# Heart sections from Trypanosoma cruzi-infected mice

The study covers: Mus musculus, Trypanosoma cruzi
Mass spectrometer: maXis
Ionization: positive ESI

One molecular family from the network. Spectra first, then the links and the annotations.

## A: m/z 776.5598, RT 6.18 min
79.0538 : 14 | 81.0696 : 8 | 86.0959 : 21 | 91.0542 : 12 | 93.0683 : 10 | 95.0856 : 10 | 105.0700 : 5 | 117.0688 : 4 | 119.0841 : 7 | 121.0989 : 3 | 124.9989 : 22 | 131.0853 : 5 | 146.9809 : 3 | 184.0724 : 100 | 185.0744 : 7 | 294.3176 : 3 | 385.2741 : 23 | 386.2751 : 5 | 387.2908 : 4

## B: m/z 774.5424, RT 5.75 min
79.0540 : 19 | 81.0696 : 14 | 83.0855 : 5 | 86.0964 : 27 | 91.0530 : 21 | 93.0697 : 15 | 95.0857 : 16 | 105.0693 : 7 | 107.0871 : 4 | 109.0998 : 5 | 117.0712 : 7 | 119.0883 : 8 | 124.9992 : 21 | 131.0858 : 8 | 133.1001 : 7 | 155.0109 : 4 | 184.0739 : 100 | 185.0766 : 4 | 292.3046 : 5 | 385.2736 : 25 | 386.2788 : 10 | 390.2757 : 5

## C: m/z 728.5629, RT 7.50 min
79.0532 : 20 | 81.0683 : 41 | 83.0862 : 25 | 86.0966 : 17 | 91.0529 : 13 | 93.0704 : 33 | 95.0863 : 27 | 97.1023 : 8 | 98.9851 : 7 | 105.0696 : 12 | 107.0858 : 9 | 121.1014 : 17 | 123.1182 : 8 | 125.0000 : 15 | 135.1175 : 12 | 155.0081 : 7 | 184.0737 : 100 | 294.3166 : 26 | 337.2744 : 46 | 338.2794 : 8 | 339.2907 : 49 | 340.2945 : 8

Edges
A vs B: delta m/z 2.0175, +H2
A vs C: delta m/z 47.9969, +C4

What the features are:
A: Tentative composition C45H79NO7P+.
B: Fragments: 95.0857 C7H11+, 91.0530 C7H7+, 86.0964 C5H12N+, 79.0540 C6H7+. The ion is C45H77NO7P+. (p = 0.98)
C: Fragment formulas: 337.2744 C21H37O3+, 95.0863 C7H11+, 93.0704 C7H9+, 86.0966 C5H12N+, 83.0862 C6H11+, 79.0532 C6H7+. Tentative composition C41H79NO7P+. (p = 0.75)
